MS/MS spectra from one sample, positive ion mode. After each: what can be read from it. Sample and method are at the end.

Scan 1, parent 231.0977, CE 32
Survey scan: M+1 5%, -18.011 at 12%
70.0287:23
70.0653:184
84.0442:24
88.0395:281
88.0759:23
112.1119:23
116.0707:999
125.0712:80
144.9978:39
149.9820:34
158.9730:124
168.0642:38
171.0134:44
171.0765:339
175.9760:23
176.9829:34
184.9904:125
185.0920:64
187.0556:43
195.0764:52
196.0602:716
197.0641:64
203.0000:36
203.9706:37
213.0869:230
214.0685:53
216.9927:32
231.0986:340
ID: Ion formula C9H15N2O5+; adduct and structure open. Class: Carboxylic acids and derivatives. Estimated probability 1.00. It comes off at 67 s.
Annotated peaks: 231.0986 C9H15N2O5+ precursor | 213.0869 C9H13N2O4+ | 196.0602 C9H10NO4+ | 195.0764 C9H11N2O3+ | 185.0920 C8H13N2O3+ | 171.0765 C7H11N2O3+ | 125.0712 C6H9N2O+ | 116.0707 C5H10NO2+ | 88.0395 C3H6NO2+ | 70.0653 C4H8N+

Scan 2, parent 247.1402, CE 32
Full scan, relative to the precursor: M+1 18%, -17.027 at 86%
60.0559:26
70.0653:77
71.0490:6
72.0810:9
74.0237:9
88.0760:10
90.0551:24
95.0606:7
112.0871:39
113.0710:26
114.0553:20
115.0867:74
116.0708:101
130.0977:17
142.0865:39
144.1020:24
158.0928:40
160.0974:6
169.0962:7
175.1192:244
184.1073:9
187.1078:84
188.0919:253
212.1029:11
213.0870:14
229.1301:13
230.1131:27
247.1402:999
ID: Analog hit: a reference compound | CCC(=O)NC(CCCN=C(N)N)C(=O)O | [M+H]+ | delta +15.9949 | +O. (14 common, 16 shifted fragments) That gives C9H18N4O4 ([M+H]+). Most simply an extra oxygen (hydroxylated or oxidized form), position undetermined. It comes off at 67 s.
Annotated peaks: 247.1402 C9H19N4O4+ precursor | 230.1131 C9H16N3O4+ | 229.1301 C9H17N4O3+ | 212.1029 C9H14N3O3+ | 188.0919 C8H14NO4+ | 187.1078 C8H15N2O3+ | 184.1073 C8H14N3O2+ | 175.1192 C6H15N4O2+ | 158.0928 C6H12N3O2+ | 144.1020 C7H14NO2+ | 142.0865 C7H12NO2+ | 130.0977 C5H12N3O+ | 116.0708 C5H10NO2+ | 115.0867 C5H11N2O+ | 113.0710 C5H9N2O+ | 112.0871 C5H10N3+ | 95.0606 C5H7N2+ | 90.0551 C3H8NO2+ | 88.0760 C4H10NO+ | 74.0237 C2H4NO2+ | 72.0810 C4H10N+ | 71.0490 C4H7O+ | 70.0653 C4H8N+

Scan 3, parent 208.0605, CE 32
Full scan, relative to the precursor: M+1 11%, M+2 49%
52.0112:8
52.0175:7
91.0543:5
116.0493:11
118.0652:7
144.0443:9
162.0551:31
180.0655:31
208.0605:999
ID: Likely formula C10H9NO4 ([M+H]+, ion C10H10NO4+). Estimated probability 0.75. It comes off at 68 s.
Annotated peaks: 208.0605 C10H10NO4+ precursor | 180.0655 C9H10NO3+ | 162.0551 C9H8NO2+ | 144.0443 C9H6NO+ | 118.0652 C8H8N+ | 116.0493 C8H6N+ | 91.0543 C7H7+ | 52.0175 C3H2N+
Possible structures for C10H9NO4 [M+H]+ (probability): 5-(3-carboxyprop-1-enyl)pyridine-2-carboxylic acid, O=C(O)CC=Cc1ccc(C(=O)O)nc1 (34%) | other (66%)

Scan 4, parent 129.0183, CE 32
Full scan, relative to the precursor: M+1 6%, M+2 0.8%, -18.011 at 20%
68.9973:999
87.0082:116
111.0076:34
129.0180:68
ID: Ion formula C5H5O4+; adduct and structure open. Possibly formed in the source. Estimated probability 0.99. It comes off at 68 s.
Annotated peaks: 129.0180 C5H5O4+ precursor | 87.0082 C3H3O3+ | 68.9973 C3HO2+

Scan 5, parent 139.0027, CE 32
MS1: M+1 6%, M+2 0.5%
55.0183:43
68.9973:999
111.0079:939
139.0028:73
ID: Ion formula C6H3O4+; adduct and structure open. Estimated probability 1.00. It comes off at 68 s.
Annotated peaks: 139.0028 C6H3O4+ precursor | 111.0079 C5H3O3+ | 68.9973 C3HO2+ | 55.0183 C3H3O+
Possible structures for C6H4O5 [M+H-H2O]+ (probability): 2-hydroxy-6-oxopyran-4-carboxylic acid, O=C(O)c1cc(O)oc(=O)c1 (5%) | 4-hydroxy-6-oxopyran-3-carboxylic acid, O=C(O)c1coc(=O)cc1O (5%) | 4-hydroxy-6-oxopyran-2-carboxylic acid, O=C(O)c1cc(O)cc(=O)o1 (4%) | other (86%)

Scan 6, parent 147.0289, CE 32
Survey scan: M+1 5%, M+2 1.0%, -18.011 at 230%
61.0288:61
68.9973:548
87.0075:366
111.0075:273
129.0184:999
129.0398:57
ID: Ion formula C5H7O5+; adduct and structure open. Possibly formed in the source. Estimated probability 1.00. It comes off at 68 s.
Annotated peaks: 129.0184 C5H5O4+ | 111.0075 C5H3O3+ | 87.0075 C3H3O3+ | 68.9973 C3HO2+ | 61.0288 C2H5O2+

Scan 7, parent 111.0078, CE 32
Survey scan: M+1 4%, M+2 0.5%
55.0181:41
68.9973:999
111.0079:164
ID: Ion formula C5H3O3+; adduct and structure open. Estimated probability 0.96. It comes off at 68 s.
Annotated peaks: 111.0079 C5H3O3+ precursor | 68.9973 C3HO2+ | 55.0181 C3H3O+

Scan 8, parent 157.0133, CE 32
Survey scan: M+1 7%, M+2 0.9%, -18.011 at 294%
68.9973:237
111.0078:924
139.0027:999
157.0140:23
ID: Ion formula C6H5O5+; adduct and structure open. Possibly formed in the source. Estimated probability 1.00. It comes off at 68 s.
Annotated peaks: 157.0140 C6H5O5+ precursor | 111.0078 C5H3O3+ | 68.9973 C3HO2+

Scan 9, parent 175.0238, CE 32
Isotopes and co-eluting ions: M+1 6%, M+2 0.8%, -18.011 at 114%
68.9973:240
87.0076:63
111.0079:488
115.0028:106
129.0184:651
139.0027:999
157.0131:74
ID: Ion formula C6H7O6+; adduct and structure open. Possibly formed in the source. Estimated probability 1.00. It comes off at 68 s.
Annotated peaks: 157.0131 C6H5O5+ | 129.0184 C5H5O4+ | 115.0028 C4H3O4+ | 111.0079 C5H3O3+ | 87.0076 C3H3O3+ | 68.9973 C3HO2+

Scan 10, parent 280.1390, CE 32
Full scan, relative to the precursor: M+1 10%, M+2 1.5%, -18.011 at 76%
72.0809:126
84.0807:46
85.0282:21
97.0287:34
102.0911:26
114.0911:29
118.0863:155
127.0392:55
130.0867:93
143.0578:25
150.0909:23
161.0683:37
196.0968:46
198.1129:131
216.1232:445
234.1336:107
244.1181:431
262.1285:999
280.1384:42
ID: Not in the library, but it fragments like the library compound (CC(C)CC(NC(C=O)C(O)C(O)C(O)CO)C(=O)O) offset by -14.0157 = -CH2. (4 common, 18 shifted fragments) Likely C11H21NO7, observed as [M+H]+. Probably one CH2 fewer (demethylated form or lower homolog); the site is not known. The formula is firmer than the structure. It comes off at 68 s.
Annotated peaks: 280.1384 C11H22NO7+ precursor | 262.1285 C11H20NO6+ | 244.1181 C11H18NO5+ | 234.1336 C10H20NO5+ | 216.1232 C10H18NO4+ | 198.1129 C10H16NO3+ | 196.0968 C10H14NO3+ | 150.0909 C9H12NO+ | 127.0392 C6H7O3+ | 118.0863 C5H12NO2+ | 114.0911 C6H12NO+ | 97.0287 C5H5O2+ | 85.0282 C4H5O2+ | 72.0809 C4H10N+

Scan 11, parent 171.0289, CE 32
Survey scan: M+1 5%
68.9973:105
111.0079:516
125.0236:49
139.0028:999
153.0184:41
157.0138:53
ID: Ion formula C7H7O5+; adduct and structure open. Estimated probability 1.00. It comes off at 69 s.
Annotated peaks: 157.0138 C6H5O5+ | 153.0184 C7H5O4+ | 125.0236 C6H5O3+ | 111.0079 C5H3O3+ | 68.9973 C3HO2+

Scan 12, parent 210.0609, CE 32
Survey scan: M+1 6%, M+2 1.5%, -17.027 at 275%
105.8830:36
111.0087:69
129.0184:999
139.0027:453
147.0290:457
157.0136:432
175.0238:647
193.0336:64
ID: C6H8O7, seen as [M+NH4]+. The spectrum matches Citric acid, O=C(O)CC(O)(CC(=O)O)C(=O)O (MSI level 2). (Organic acids and derivatives / Carboxylic acids and derivatives). It comes off at 69 s.
Annotated peaks: 193.0336 C6H9O7+ | 175.0238 C6H7O6+ | 157.0136 C6H5O5+ | 147.0290 C5H7O5+ | 129.0184 C5H5O4+ | 111.0087 C5H3O3+

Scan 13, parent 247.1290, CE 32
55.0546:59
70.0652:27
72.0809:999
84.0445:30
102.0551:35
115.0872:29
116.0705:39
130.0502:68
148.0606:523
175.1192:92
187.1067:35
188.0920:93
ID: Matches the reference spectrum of Val-Glu. Formula C10H18N2O5, ion [M+H]+, structure CC(C)C(N)C(=O)NC(CCC(=O)O)C(=O)O. (Organic acids and derivatives / Carboxylic acids and derivatives). It comes off at 69 s.
Annotated peaks: 148.0606 C5H10NO4+ | 130.0502 C5H8NO3+ | 102.0551 C4H8NO2+ | 84.0445 C4H6NO+ | 72.0809 C4H10N+ valine immonium | 55.0546 C4H7+

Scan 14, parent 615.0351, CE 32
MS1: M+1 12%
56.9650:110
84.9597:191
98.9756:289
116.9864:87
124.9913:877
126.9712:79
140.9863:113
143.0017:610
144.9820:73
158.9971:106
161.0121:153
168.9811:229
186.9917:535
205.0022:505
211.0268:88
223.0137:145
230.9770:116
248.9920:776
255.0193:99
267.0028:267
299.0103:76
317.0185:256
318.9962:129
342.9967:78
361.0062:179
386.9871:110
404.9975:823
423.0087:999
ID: Unassigned. It comes off at 70 s.

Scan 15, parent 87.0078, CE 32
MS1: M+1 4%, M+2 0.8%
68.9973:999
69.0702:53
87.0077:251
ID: Ion formula C3H3O3+; adduct and structure open. Estimated probability 0.98. It comes off at 71 s.
Annotated peaks: 87.0077 C3H3O3+ precursor | 68.9973 C3HO2+

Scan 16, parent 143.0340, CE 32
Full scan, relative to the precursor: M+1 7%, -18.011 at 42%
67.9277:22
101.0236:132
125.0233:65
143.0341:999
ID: Ion formula C6H7O4+; adduct and structure open. Estimated probability 0.98. It comes off at 71 s.
Annotated peaks: 143.0341 C6H7O4+ precursor | 125.0233 C6H5O3+ | 101.0236 C4H5O3+
Possible structures for C6H6O4 [M+H]+ (probability): 4-acetyloxolane-2,3-dione, CC(=O)C1COC(=O)C1=O (6%) | 1,2-dioxin-4-yl acetate, CC(=O)OC1=COOC=C1 (4%) | (4-hydroxyfuran-3-yl) acetate, CC(=O)Oc1cocc1O (3%) | other (87%)

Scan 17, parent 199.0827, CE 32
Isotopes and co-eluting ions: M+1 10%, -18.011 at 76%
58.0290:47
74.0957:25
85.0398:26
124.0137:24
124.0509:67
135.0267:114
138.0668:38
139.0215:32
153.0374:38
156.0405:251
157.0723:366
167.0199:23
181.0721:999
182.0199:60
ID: Likely formula C7H10N4O3 ([M+H]+, ion C7H11N4O3+). Class: Organonitrogen compounds. Estimated probability 0.96. It comes off at 71 s.
Annotated peaks: 181.0721 C7H9N4O2+ | 157.0723 C5H9N4O2+ | 156.0405 C5H6N3O3+ | 124.0509 C5H6N3O+ | 58.0290 C2H4NO+
Possible structures for C7H10N4O3 [M+H]+ (probability): 5-Acetylamino-6-amino-3-methyluracil, CC(=O)Nc1c(N)[nH]c(=O)n(C)c1=O (30%) | 6-amino-5[N-methylformylamino]-1-methyluracil, CC(=O)Nc1c(O)nc(=O)n(C)c1N (5%) | 2-hydroxy-1,7-dimethyl-3,9-dihydro-2H-purine-6,8-dione, CN1C(=O)c2c([nH]c(=O)n2C)NC1O (4%) | other (61%)

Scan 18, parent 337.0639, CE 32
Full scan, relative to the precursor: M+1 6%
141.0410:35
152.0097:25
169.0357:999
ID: Ion formula C10H9N8O6+; adduct and structure open. Estimated probability 0.96. It comes off at 71 s.
Annotated peaks: 169.0357 C5H5N4O3+

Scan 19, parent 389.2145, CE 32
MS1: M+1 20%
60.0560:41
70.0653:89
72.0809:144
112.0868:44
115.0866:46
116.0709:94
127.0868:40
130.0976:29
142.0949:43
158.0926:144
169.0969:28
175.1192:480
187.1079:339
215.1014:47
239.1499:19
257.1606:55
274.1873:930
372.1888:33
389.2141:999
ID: Likely formula C15H28N6O6 ([M+H]+, ion C15H29N6O6+). Class: Polypeptides. Estimated probability 1.00. It comes off at 74 s.
Annotated peaks: 389.2141 C15H29N6O6+ precursor | 274.1873 C11H24N5O3+ | 257.1606 C11H21N4O3+ | 187.1079 C8H15N2O3+ | 175.1192 C6H15N4O2+ | 158.0926 C6H12N3O2+ | 127.0868 C6H11N2O+ | 116.0709 C5H10NO2+ | 115.0866 C5H11N2O+ | 112.0868 C5H10N3+ | 72.0809 C4H10N+ | 70.0653 C4H8N+
Possible structures for C15H28N6O6 [M+H]+ (probability): aspartylvalylarginine, CC(C)C(NC(=O)C(N)CC(=O)O)C(=O)NC(CCCN=C(N)N)C(=O)O (43%) | other (57%)

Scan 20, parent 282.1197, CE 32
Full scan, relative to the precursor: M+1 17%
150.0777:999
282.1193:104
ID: Ion formula C11H16N5O4+; adduct and structure open. Estimated probability 1.00. It comes off at 75 s.
Annotated peaks: 282.1193 C11H16N5O4+ precursor | 150.0777 C6H8N5+

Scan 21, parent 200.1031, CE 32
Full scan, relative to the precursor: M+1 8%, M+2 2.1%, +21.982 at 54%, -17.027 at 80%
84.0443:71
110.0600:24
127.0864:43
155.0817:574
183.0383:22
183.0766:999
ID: Ion formula C8H14N3O3+; adduct and structure open. Class: Carboxylic acids and derivatives. Estimated probability 0.99. It comes off at 76 s.
Annotated peaks: 183.0766 C8H11N2O3+ | 155.0817 C7H11N2O2+ | 127.0864 C6H11N2O+ | 84.0443 C4H6NO+
Possible structures for C8H13N3O3 [M+H]+ (probability): 3-[(2S,5S)-5-methyl-3,6-dioxopiperazin-2-yl]propanamide, CC1NC(=O)C(CCC(N)=O)NC1=O (27%) | other (73%)

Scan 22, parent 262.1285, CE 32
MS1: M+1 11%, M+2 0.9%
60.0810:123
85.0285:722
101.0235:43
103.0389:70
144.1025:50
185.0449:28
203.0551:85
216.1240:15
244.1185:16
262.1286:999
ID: [M+H]+ of CAR 4:1;O2, C11H19NO6; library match, given at the level the spectrum supports. Only the carbons, unsaturation and extra oxygens of the chain are known. Belongs to acylcarnitine. It comes off at 77 s.
Annotated peaks: 262.1286 C11H20NO6+ precursor | 203.0551 C8H11O6+ | 185.0449 C8H9O5+ | 144.1025 C7H14NO2+ | 103.0389 C4H7O3+ | 101.0235 C4H5O3+ | 85.0285 C4H5O2+ | 60.0810 C3H10N+

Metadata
Sample origin: Homo sapiens
MS platform: Thermo Q Exactive HF-X Orbitrap
Material: seminal plasma
Birth outcome: Not-live birth
Clinical group: low semen quality
Sample: chromatography: Reversed phase; Acquity UPLC HSS T3 C18 (100 x 2.1mm, 1.8um); seminal quality: LSQ
Study: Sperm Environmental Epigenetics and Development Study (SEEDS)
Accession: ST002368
